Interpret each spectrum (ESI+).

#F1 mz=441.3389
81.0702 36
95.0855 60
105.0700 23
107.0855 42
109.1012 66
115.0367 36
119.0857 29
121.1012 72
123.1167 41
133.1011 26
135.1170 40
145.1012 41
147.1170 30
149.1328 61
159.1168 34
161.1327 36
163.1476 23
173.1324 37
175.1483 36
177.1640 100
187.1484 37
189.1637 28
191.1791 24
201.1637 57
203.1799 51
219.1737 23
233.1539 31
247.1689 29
Ion formula C29H45O3+; adduct and structure open. Retention time: 399 s.
Peak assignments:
  247.1689 C16H23O2+
  233.1539 C15H21O2+
  219.1737 C15H23O+
  203.1799 C15H23+
  201.1637 C15H21+
  191.1791 C14H23+
  189.1637 C14H21+
  187.1484 C14H19+
  177.1640 C13H21+
  175.1483 C13H19+
  173.1324 C13H17+
  163.1476 C12H19+
  161.1327 C12H17+
  159.1168 C12H15+
  149.1328 C11H17+
  147.1170 C11H15+
  145.1012 C11H13+
  135.1170 C10H15+
  133.1011 C10H13+
  123.1167 C9H15+
  121.1012 C9H13+
  119.0857 C9H11+
  109.1012 C8H13+
  107.0855 C8H11+
  105.0700 C8H9+
  95.0855 C7H11+
  81.0702 C6H9+

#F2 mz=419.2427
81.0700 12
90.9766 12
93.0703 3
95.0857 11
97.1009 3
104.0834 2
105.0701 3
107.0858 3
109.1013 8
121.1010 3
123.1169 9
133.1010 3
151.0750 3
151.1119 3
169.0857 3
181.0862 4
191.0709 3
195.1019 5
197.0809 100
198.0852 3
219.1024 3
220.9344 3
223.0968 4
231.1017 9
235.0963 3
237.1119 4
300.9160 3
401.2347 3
Ion formula probably C24H35O6+. Retention time: 398 s.
Peak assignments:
  237.1119 C13H17O4+
  231.1017 C14H15O3+
  223.0968 C12H15O4+
  197.0809 C10H13O4+
  195.1019 C11H15O3+
  123.1169 C9H15+
  109.1013 C8H13+
  95.0857 C7H11+
  81.0700 C6H9+

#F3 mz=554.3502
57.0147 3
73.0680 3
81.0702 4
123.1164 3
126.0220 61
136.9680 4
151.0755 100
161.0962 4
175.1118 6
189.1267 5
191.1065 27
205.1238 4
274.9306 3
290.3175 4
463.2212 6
Likely formula C30H51NO6S ([M+H]+, ion C30H52NO6S+). Class: Prenol lipids. Retention time: 401 s.
Peak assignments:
  191.1065 C12H15O2+
  189.1267 C13H17O+
  175.1118 C12H15O+
  161.0962 C11H13O+
  151.0755 C9H11O2+
  126.0220 C2H8NO3S+
  81.0702 C6H9+
Ranked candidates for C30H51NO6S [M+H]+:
  Cc1c(O)cc2c(c1C)OC(C)(CCCC(C)CCCC(C)CCCC(C)C(=O)NCCS(=O)(=O)O)CC2 (in silico) 0.21
  not listed 0.79

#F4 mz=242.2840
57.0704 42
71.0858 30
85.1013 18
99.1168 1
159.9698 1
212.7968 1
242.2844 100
Ion formula C16H36N+; adduct and structure open. Class: Organonitrogen compounds. Retention time: 398 s.
Peak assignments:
  242.2844 precursor
  85.1013 C6H13+
  71.0858 C5H11+
  57.0704 C4H9+

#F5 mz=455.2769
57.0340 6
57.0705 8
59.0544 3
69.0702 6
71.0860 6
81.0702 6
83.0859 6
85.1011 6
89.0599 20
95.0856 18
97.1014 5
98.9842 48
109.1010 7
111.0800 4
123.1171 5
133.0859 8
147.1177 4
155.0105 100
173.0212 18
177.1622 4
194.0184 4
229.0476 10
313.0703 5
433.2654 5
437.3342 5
Likely formula C21H43O8P ([M+H]+, ion C21H44O8P+). Class: Glycerophospholipids. Retention time: 401 s.
Peak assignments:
  229.0476 C6H14O7P+
  173.0212 C3H10O6P+
  155.0105 C3H8O5P+
  147.1177 C11H15+
  133.0859 C6H13O3+
  123.1171 C9H15+
  109.1010 C8H13+
  98.9842 H4O4P+
  97.1014 C7H13+
  95.0856 C7H11+
  89.0599 C4H9O2+
  85.1011 C6H13+
  83.0859 C6H11+
  81.0702 C6H9+
  71.0860 C5H11+
  69.0702 C5H9+
  57.0705 C4H9+
  57.0340 C3H5O+

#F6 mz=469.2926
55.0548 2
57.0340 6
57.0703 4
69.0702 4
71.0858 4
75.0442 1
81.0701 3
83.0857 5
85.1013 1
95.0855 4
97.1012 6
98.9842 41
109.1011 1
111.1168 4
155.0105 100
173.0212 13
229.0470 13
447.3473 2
Lipid LPG O-16:1 (C22H45O8P, [M+H]+); chains and positions are not fixed. Retention time: 397 s.
Peak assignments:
  229.0470 C6H14O7P+
  173.0212 C3H10O6P+
  155.0105 C3H8O5P+
  98.9842 H4O4P+
  97.1012 C7H13+
  95.0855 C7H11+
  83.0857 C6H11+
  71.0858 C5H11+
  69.0702 C5H9+
  57.0703 C4H9+
  57.0340 C3H5O+

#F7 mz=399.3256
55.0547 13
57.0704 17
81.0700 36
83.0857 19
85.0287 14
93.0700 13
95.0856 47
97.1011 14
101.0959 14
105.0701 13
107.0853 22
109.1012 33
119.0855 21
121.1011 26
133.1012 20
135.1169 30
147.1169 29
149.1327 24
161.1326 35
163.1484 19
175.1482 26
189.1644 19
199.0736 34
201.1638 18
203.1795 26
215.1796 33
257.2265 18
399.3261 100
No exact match. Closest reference: ChenoDeoxyCholic acid, CC(CCC(=O)O)C1CCC2C3C(O)CC4CC(O)CCC4(C)C3CCC12C ([M+H-2H2O]+ 357.2788), shifted by +42.0470 (+C3H6). That gives C27H43O2+. Treat the relationship as a lead only. Retention time: 399 s.
Peak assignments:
  399.3261 precursor
  257.2265 C19H29+
  215.1796 C16H23+
  203.1795 C15H23+
  201.1638 C15H21+
  189.1644 C14H21+
  175.1482 C13H19+
  163.1484 C12H19+
  161.1326 C12H17+
  149.1327 C11H17+
  147.1169 C11H15+
  135.1169 C10H15+
  133.1012 C10H13+
  121.1011 C9H13+
  119.0855 C9H11+
  109.1012 C8H13+
  107.0853 C8H11+
  105.0701 C8H9+
  97.1011 C7H13+
  95.0856 C7H11+
  93.0700 C7H9+
  83.0857 C6H11+
  81.0700 C6H9+
  55.0547 C4H7+

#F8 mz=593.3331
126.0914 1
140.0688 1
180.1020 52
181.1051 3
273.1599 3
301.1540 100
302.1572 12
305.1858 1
Ion formula C33H45N4O6+; adduct and structure open. Class: Tetrapyrroles and derivatives. Retention time: 395 s.
Peak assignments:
  301.1540 C17H21N2O3+
  180.1020 C10H14NO2+
